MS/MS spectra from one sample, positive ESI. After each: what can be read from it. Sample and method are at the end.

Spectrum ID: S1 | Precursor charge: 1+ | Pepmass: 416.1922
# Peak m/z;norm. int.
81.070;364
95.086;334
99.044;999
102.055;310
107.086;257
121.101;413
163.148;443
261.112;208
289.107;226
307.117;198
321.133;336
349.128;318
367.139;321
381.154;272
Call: Best ion formula, uncertain: C19H30NO9+. tR 391 s.
Fragment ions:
81.070 C6H9+
95.086 C7H11+
99.044 C5H7O2+
107.086 C8H11+
121.101 C9H13+
163.148 C12H19+
289.107 C16H17O5+
307.117 C16H19O6+
321.133 C17H21O6+ (loss of C2H9NO3)
349.128 C18H21O7+ (loss of CH9NO2)
367.139 C18H23O8+ (loss of CH7NO)
381.154 C19H25O8+ (loss of H2O + NH3)

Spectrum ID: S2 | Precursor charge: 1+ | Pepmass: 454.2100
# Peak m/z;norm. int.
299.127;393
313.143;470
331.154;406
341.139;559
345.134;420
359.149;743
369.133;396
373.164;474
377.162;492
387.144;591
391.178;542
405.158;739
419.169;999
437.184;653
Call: Ion C22H32NO9+, likely [M+NH4]+ of C22H28O9; structure open. tR 391 s.
Fragment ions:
313.143 C19H21O4+
331.154 C19H23O5+
341.139 C20H21O5+
345.134 C19H21O6+
359.149 C20H23O6+ (loss of C2H9NO3)
369.133 C21H21O6+ (loss of CH11NO3)
373.164 C21H25O6+ (loss of CH7NO3)
387.144 C21H23O7+ (loss of CH9NO2)
419.169 C22H27O8+ (loss of H2O + NH3)

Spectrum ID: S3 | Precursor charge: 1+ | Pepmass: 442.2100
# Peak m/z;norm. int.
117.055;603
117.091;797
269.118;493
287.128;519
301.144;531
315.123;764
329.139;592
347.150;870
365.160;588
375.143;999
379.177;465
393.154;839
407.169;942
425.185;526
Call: Ion C21H32NO9+, likely [M+NH4]+ of C21H28O9; structure open. tR 415 s.
Fragment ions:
117.055 C5H9O3+
117.091 C6H13O2+
301.144 C18H21O4+
315.123 C18H19O5+
329.139 C19H21O5+
347.150 C19H23O6+ (loss of C2H9NO3)
365.160 C19H25O7+ (loss of C2H7NO2)
375.143 C20H23O7+ (loss of CH9NO2)
393.154 C20H25O8+ (loss of CH7NO)
407.169 C21H27O8+ (loss of H2O + NH3)

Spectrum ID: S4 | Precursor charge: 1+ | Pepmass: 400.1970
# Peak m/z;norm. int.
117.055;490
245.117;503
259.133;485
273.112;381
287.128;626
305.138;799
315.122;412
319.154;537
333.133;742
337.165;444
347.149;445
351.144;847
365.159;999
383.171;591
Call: Ion C19H30NO8+, likely [M+NH4]+ of C19H26O8; structure open. tR 391 s.
Fragment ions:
117.055 C5H9O3+
259.133 C16H19O3+
273.112 C16H17O4+
287.128 C17H19O4+
305.138 C17H21O5+ (loss of C2H9NO3)
315.122 C18H19O5+ (loss of CH11NO3)
319.154 C18H23O5+ (loss of CH7NO3)
333.133 C18H21O6+ (loss of CH9NO2)
337.165 C18H25O6+ (loss of CH5NO2)
347.149 C19H23O6+ (loss of 2 H2O + NH3)
351.144 C18H23O7+ (loss of CH7NO)
365.159 C19H25O7+ (loss of H2O + NH3)
383.171 C19H27O8+ (loss of NH3)

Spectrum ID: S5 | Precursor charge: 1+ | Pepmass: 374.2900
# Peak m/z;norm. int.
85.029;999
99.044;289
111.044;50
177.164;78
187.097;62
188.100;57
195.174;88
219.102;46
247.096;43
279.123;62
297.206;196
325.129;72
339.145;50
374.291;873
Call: Lipid: CAR 13:0;O (C20H39NO5, [M+H]+). tR 403 s.
Fragment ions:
85.029 C4H5O2+
99.044 C5H7O2+
111.044 C6H7O2+
177.164 C13H21+
187.097 C9H15O4+
195.174 C13H23O+
297.206 C17H29O4+ (loss of C3H11NO)
374.291 C20H40NO5+ (precursor)

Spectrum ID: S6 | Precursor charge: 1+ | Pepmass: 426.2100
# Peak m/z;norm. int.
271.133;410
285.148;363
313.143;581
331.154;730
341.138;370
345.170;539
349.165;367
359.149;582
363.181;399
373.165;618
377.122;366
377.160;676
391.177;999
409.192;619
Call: Ion C21H32NO8+, likely [M+NH4]+ of C21H28O8; structure open. tR 405 s.
Fragment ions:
285.148 C18H21O3+
313.143 C19H21O4+
331.154 C19H23O5+ (loss of C2H9NO3)
341.138 C20H21O5+ (loss of CH11NO3)
345.170 C20H25O5+ (loss of CH7NO3)
349.165 C19H25O6+ (loss of C2H7NO2)
359.149 C20H23O6+ (loss of CH9NO2)
363.181 C20H27O6+ (loss of CH5NO2)
373.165 C21H25O6+ (loss of 2 H2O + NH3)
377.160 C20H25O7+ (loss of CH7NO)
391.177 C21H27O7+ (loss of H2O + NH3)

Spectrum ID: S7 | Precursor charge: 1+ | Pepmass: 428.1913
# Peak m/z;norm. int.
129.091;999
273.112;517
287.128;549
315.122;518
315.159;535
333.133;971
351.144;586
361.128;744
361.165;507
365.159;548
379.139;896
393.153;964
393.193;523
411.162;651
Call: Ion C20H30NO9+, likely [M+NH4]+ of C20H26O9; structure open. tR 396 s.
Fragment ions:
129.091 C7H13O2+
287.128 C17H19O4+
315.122 C18H19O5+
315.159 C19H23O4+
333.133 C18H21O6+ (loss of C2H9NO3)
351.144 C18H23O7+ (loss of C2H7NO2)
361.128 C19H21O7+ (loss of CH9NO2)
365.159 C19H25O7+ (loss of CH5NO2)
379.139 C19H23O8+ (loss of CH7NO)
393.153 C20H25O8+ (loss of H2O + NH3)

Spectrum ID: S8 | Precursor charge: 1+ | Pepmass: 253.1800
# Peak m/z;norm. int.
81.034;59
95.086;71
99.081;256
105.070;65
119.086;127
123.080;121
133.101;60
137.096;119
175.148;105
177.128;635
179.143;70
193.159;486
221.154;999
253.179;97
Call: Ion C15H25O3+, likely [M+H]+ of C15H24O3; structure open. Likely class: Fatty Acyls. tR 418 s.
Fragment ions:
81.034 C5H5O+
95.086 C7H11+
99.081 C6H11O+
105.070 C8H9+
119.086 C9H11+
123.080 C8H11O+
133.101 C10H13+
137.096 C9H13O+
175.148 C13H19+ (loss of C2H6O3)
177.128 C12H17O+ (loss of C3H8O2)
179.143 C12H19O+ (loss of C3H6O2)
193.159 C13H21O+ (loss of C2H4O2)
221.154 C14H21O2+ (loss of CH4O)
253.179 C15H25O3+ (precursor)

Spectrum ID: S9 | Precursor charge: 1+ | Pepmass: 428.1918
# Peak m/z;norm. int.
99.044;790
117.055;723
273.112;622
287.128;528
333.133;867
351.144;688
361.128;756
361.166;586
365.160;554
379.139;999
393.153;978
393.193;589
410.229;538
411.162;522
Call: Ion C20H30NO9+, likely [M+NH4]+ of C20H26O9; structure open. tR 402 s.
Fragment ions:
99.044 C5H7O2+
117.055 C5H9O3+
287.128 C17H19O4+
333.133 C18H21O6+ (loss of C2H9NO3)
351.144 C18H23O7+ (loss of C2H7NO2)
361.128 C19H21O7+ (loss of CH9NO2)
365.160 C19H25O7+ (loss of CH5NO2)
379.139 C19H23O8+ (loss of CH7NO)
393.153 C20H25O8+ (loss of H2O + NH3)

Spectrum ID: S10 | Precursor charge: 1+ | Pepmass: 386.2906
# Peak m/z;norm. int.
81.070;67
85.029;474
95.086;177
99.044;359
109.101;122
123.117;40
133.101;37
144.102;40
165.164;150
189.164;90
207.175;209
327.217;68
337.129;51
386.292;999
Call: CAR 14:1;O, C21H39NO5, [M+H]+; acylcarnitine by its class-specific fragments. tR 410 s.
Fragment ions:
81.070 C6H9+
85.029 C4H5O2+
95.086 C7H11+
99.044 C5H7O2+
109.101 C8H13+
123.117 C9H15+
133.101 C10H13+
144.102 C7H14NO2+
165.164 C12H21+
189.164 C14H21+
207.175 C14H23O+
327.217 C18H31O5+ (loss of C3H9N)
386.292 C21H40NO5+ (precursor)

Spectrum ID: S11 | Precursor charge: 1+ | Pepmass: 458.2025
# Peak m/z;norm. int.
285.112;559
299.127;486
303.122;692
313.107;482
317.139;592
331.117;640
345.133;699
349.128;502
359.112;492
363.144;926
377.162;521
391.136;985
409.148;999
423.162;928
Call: Ion C21H32NO10+, likely [M+NH4]+ of C21H28O10; structure open. tR 386 s.
Fragment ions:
299.127 C18H19O4+
313.107 C18H17O5+
317.139 C18H21O5+
331.117 C18H19O6+
345.133 C19H21O6+
349.128 C18H21O7+
359.112 C19H19O7+ (loss of C2H13NO3)
363.144 C19H23O7+ (loss of C2H9NO3)
409.148 C20H25O9+ (loss of CH7NO)

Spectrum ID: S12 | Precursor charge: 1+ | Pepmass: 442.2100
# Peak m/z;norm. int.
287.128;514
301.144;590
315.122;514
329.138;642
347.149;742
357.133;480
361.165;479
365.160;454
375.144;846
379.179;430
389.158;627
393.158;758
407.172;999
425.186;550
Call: Ion C21H32NO9+, likely [M+NH4]+ of C21H28O9; structure open. tR 381 s.
Fragment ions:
301.144 C18H21O4+
315.122 C18H19O5+
329.138 C19H21O5+
347.149 C19H23O6+ (loss of C2H9NO3)
357.133 C20H21O6+ (loss of CH11NO3)
361.165 C20H25O6+ (loss of CH7NO3)
365.160 C19H25O7+ (loss of C2H7NO2)
375.144 C20H23O7+ (loss of CH9NO2)
407.172 C21H27O8+ (loss of H2O + NH3)

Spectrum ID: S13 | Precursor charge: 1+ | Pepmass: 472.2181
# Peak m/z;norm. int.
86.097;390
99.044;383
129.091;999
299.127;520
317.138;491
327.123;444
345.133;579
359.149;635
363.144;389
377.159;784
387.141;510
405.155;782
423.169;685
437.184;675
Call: The ion is C22H34NO10+. tR 404 s.
Fragment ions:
99.044 C5H7O2+
129.091 C7H13O2+
327.123 C19H19O5+
345.133 C19H21O6+
359.149 C20H23O6+
363.144 C19H23O7+
377.159 C20H25O7+ (loss of C2H9NO3)
405.155 C21H25O8+ (loss of CH9NO2)

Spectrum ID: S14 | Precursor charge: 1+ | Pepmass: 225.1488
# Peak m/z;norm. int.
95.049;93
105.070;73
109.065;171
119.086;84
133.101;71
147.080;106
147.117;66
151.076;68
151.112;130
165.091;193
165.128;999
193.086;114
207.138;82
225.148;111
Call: The ion is C13H21O3+. tR 384 s.
Fragment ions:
95.049 C6H7O+
105.070 C8H9+
109.065 C7H9O+
119.086 C9H11+
133.101 C10H13+ (loss of C3H8O3)
147.080 C10H11O+ (loss of C3H10O2)
147.117 C11H15+ (loss of C2H6O3)
151.076 C9H11O2+ (loss of C4H10O)
151.112 C10H15O+ (loss of C3H6O2)
165.091 C10H13O2+ (loss of C3H8O)
165.128 C11H17O+ (loss of C2H4O2)
207.138 C13H19O2+ (loss of H2O)
225.148 C13H21O3+ (precursor)

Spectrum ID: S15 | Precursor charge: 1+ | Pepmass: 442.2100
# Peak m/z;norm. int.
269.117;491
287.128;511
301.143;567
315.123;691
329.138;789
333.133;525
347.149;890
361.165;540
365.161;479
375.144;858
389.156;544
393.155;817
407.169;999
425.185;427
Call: Ion C21H32NO9+, likely [M+NH4]+ of C21H28O9; structure open. tR 403 s.
Fragment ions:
301.143 C18H21O4+
315.123 C18H19O5+
329.138 C19H21O5+
333.133 C18H21O6+
347.149 C19H23O6+ (loss of C2H9NO3)
361.165 C20H25O6+ (loss of CH7NO3)
365.161 C19H25O7+ (loss of C2H7NO2)
375.144 C20H23O7+ (loss of CH9NO2)
393.155 C20H25O8+ (loss of CH7NO)
407.169 C21H27O8+ (loss of H2O + NH3)

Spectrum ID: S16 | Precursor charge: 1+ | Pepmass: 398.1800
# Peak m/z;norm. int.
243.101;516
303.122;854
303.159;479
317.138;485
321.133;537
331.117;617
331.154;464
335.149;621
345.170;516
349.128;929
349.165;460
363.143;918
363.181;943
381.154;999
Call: Ion C19H28NO8+, likely [M+NH4]+ of C19H24O8; structure open. tR 395 s.
Fragment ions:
303.122 C17H19O5+ (loss of C2H9NO3)
303.159 C18H23O4+ (loss of CH5NO4)
317.138 C18H21O5+ (loss of CH7NO3)
321.133 C17H21O6+ (loss of C2H7NO2)
331.117 C18H19O6+ (loss of CH9NO2)
335.149 C18H23O6+ (loss of CH5NO2)
349.128 C18H21O7+ (loss of CH7NO)
363.143 C19H23O7+ (loss of H2O + NH3)
381.154 C19H25O8+ (loss of NH3)

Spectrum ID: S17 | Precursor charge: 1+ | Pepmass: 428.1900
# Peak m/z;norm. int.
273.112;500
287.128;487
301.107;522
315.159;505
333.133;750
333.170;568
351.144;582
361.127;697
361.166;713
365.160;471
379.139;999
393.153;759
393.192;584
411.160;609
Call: The ion is C20H30NO9+. tR 416 s.
Fragment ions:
287.128 C17H19O4+
301.107 C17H17O5+
315.159 C19H23O4+
333.133 C18H21O6+ (loss of C2H9NO3)
333.170 C19H25O5+ (loss of CH5NO4)
351.144 C18H23O7+ (loss of C2H7NO2)
361.127 C19H21O7+ (loss of CH9NO2)
365.160 C19H25O7+ (loss of CH5NO2)
379.139 C19H23O8+ (loss of CH7NO)
393.153 C20H25O8+ (loss of H2O + NH3)

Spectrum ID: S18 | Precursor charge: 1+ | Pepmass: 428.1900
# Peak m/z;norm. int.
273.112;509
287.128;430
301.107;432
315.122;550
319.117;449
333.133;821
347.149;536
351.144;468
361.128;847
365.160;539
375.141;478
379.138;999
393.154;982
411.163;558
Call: Ion C20H30NO9+, likely [M+NH4]+ of C20H26O9; structure open. tR 377 s.
Fragment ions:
287.128 C17H19O4+
301.107 C17H17O5+
315.122 C18H19O5+
319.117 C17H19O6+
333.133 C18H21O6+ (loss of C2H9NO3)
347.149 C19H23O6+ (loss of CH7NO3)
351.144 C18H23O7+ (loss of C2H7NO2)
361.128 C19H21O7+ (loss of CH9NO2)
365.160 C19H25O7+ (loss of CH5NO2)
379.138 C19H23O8+ (loss of CH7NO)
393.154 C20H25O8+ (loss of H2O + NH3)

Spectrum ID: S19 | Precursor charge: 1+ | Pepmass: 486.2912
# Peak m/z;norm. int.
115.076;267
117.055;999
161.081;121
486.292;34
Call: Ion C21H44NO11+, likely [M+NH4]+ of C21H40O11; structure open. Likely class: Carboxylic acids and derivatives. tR 416 s.
Possible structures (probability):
C=COCCOCCOCCOCCOCCOCCOCCOCCOCC(=O)OC as [M+NH4]+, p=0.50
COC(=O)COCCOCCOCCOCCOCCOCCOCCOCCOCCN as [M+H]+, p=0.05
other, p=0.45
Fragment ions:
115.076 C6H11O2+
117.055 C5H9O3+
161.081 C7H13O4+
486.292 C21H44NO11+ (precursor)

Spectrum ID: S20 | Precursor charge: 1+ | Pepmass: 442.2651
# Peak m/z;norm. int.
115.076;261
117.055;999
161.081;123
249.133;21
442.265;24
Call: Ion C19H40NO10+, likely [M+NH4]+ of C19H36O10; structure open. Likely class: Carboxylic acids and derivatives. tR 410 s.
Possible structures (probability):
C=COCCOCCOCCOCCOCCOCCOCCOCC(=O)OC as [M+NH4]+, p=0.46
NCCOCCOCCOCCOCCOCCOCCOCCOCCC(=O)O as [M+H]+, p=0.06
C=COCCOCCOCCOCCOCCOCCOCCOCCC(=O)O as [M+NH4]+, p=0.04
COC(=O)COCCOCCOCCOCCOCCOCCOCCOCCN as [M+H]+, p=0.04
COC(=O)COCCOCCOCCOCCOCCOCC(=O)OC(C)(C)C as [M+NH4]+, p=0.03
other, p=0.37
Fragment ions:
115.076 C6H11O2+
117.055 C5H9O3+
161.081 C7H13O4+
442.265 C19H40NO10+ (precursor)

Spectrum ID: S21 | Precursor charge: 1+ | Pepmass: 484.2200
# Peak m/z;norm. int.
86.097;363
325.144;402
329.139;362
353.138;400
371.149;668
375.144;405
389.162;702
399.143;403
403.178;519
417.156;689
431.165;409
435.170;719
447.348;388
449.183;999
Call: The ion is C23H34NO10+. tR 377 s.
Fragment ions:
325.144 C20H21O4+
353.138 C21H21O5+
371.149 C21H23O6+
375.144 C20H23O7+
399.143 C22H23O7+ (loss of CH11NO3)
417.156 C22H25O8+ (loss of CH9NO2)
449.183 C23H29O9+ (loss of H2O + NH3)

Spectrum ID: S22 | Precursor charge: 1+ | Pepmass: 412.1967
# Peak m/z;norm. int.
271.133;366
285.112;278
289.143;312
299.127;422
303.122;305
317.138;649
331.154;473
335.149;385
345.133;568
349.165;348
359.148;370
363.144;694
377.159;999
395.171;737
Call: Ion C20H30NO8+, likely [M+NH4]+ of C20H26O8; structure open. tR 399 s.
Fragment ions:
271.133 C17H19O3+
285.112 C17H17O4+
289.143 C17H21O4+
299.127 C18H19O4+
303.122 C17H19O5+
317.138 C18H21O5+ (loss of C2H9NO3)
331.154 C19H23O5+ (loss of CH7NO3)
335.149 C18H23O6+ (loss of C2H7NO2)
345.133 C19H21O6+ (loss of CH9NO2)
349.165 C19H25O6+ (loss of CH5NO2)
359.148 C20H23O6+ (loss of 2 H2O + NH3)
363.144 C19H23O7+ (loss of CH7NO)
377.159 C20H25O7+ (loss of H2O + NH3)
395.171 C20H27O8+ (loss of NH3)

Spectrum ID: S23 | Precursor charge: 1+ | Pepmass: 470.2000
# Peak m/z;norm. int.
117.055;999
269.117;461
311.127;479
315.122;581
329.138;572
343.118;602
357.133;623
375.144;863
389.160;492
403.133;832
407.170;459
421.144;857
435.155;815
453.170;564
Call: The ion is C22H32NO10+. tR 397 s.
Fragment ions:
117.055 C5H9O3+
311.127 C19H19O4+
329.138 C19H21O5+
343.118 C19H19O6+
357.133 C20H21O6+
375.144 C20H23O7+ (loss of C2H9NO3)
389.160 C21H25O7+ (loss of CH7NO3)
407.170 C21H27O8+ (loss of CH5NO2)

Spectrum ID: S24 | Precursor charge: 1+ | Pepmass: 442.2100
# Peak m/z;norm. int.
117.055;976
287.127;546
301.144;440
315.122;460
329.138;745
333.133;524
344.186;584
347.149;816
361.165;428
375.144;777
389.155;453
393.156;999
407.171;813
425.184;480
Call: The ion is C21H32NO9+. tR 397 s.
Fragment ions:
117.055 C5H9O3+
301.144 C18H21O4+
315.122 C18H19O5+
329.138 C19H21O5+
333.133 C18H21O6+
344.186 C20H26NO4+ (loss of CH6O5)
347.149 C19H23O6+ (loss of C2H9NO3)
361.165 C20H25O6+ (loss of CH7NO3)
375.144 C20H23O7+ (loss of CH9NO2)
393.156 C20H25O8+ (loss of CH7NO)
407.171 C21H27O8+ (loss of H2O + NH3)

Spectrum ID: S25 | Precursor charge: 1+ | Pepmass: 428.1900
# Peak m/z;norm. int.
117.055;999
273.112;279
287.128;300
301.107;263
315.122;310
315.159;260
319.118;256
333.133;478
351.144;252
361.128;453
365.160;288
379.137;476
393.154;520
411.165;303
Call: Ion C20H30NO9+, likely [M+NH4]+ of C20H26O9; structure open. tR 390 s.
Fragment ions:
117.055 C5H9O3+
287.128 C17H19O4+
301.107 C17H17O5+
315.122 C18H19O5+
315.159 C19H23O4+
319.118 C17H19O6+
333.133 C18H21O6+ (loss of C2H9NO3)
351.144 C18H23O7+ (loss of C2H7NO2)
361.128 C19H21O7+ (loss of CH9NO2)
365.160 C19H25O7+ (loss of CH5NO2)
393.154 C20H25O8+ (loss of H2O + NH3)
411.165 C20H27O9+ (loss of NH3)

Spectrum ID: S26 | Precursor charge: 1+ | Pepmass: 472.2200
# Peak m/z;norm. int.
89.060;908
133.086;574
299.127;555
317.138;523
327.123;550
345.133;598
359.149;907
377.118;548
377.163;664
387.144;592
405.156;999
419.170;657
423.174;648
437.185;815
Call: The ion is C22H34NO10+. tR 379 s.
Fragment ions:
89.060 C4H9O2+
133.086 C6H13O3+
327.123 C19H19O5+
345.133 C19H21O6+
359.149 C20H23O6+
387.144 C21H23O7+ (loss of CH11NO3)
405.156 C21H25O8+ (loss of CH9NO2)
419.170 C22H27O8+ (loss of 2 H2O + NH3)

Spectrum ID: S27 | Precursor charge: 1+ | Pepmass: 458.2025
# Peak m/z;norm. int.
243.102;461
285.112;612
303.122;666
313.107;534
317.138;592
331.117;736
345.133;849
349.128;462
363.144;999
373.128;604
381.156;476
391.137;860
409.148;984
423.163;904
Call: The ion is C21H32NO10+. tR 378 s.
Fragment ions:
243.102 C15H15O3+
313.107 C18H17O5+
317.138 C18H21O5+
331.117 C18H19O6+
345.133 C19H21O6+
349.128 C18H21O7+
363.144 C19H23O7+ (loss of C2H9NO3)
373.128 C20H21O7+ (loss of CH11NO3)
381.156 C19H25O8+ (loss of C2H7NO2)

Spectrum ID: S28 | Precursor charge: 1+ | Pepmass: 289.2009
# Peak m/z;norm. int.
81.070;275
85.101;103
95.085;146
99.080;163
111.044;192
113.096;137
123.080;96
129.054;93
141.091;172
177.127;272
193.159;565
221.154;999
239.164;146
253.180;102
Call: Ion C15H29O5+, likely [M+H]+ of C15H28O5; structure open. tR 418 s.
Fragment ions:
81.070 C6H9+
85.101 C6H13+
95.085 C7H11+
99.080 C6H11O+
111.044 C6H7O2+
113.096 C7H13O+
123.080 C8H11O+
129.054 C6H9O3+
141.091 C8H13O2+
177.127 C12H17O+
193.159 C13H21O+ (loss of C2H8O4)
221.154 C14H21O2+ (loss of CH8O3)
239.164 C14H23O3+ (loss of CH6O2)
253.180 C15H25O3+ (loss of 2 H2O)

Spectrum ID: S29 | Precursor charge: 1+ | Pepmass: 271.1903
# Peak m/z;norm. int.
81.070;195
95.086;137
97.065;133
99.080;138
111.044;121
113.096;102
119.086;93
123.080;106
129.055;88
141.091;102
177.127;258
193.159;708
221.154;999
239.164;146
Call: Ion C15H27O4+, likely [M+H]+ of C15H26O4; structure open. tR 419 s.
Fragment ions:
81.070 C6H9+
95.086 C7H11+
97.065 C6H9O+
99.080 C6H11O+
111.044 C6H7O2+
113.096 C7H13O+
119.086 C9H11+
123.080 C8H11O+
129.055 C6H9O3+
141.091 C8H13O2+
177.127 C12H17O+ (loss of C3H10O3)
193.159 C13H21O+ (loss of C2H6O3)
221.154 C14H21O2+ (loss of CH6O2)
239.164 C14H23O3+ (loss of CH4O)

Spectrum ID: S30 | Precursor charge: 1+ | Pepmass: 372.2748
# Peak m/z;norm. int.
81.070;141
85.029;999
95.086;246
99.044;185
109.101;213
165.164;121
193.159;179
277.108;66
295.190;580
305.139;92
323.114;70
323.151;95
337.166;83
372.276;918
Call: The ion is C20H38NO5+. tR 392 s.
Fragment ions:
81.070 C6H9+
85.029 C4H5O2+
95.086 C7H11+
99.044 C5H7O2+
109.101 C8H13+
165.164 C12H21+
193.159 C13H21O+
295.190 C17H27O4+ (loss of C3H11NO)
372.276 C20H38NO5+ (precursor)

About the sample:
Source given for the study: environmental samples
Acquired on: Q Exactive
Sample metadata: extract: solid-phase extraction (PPL); setting: coral reef, Moorea; material: reef seawater dissolved organic matter (PPL extract)
Study: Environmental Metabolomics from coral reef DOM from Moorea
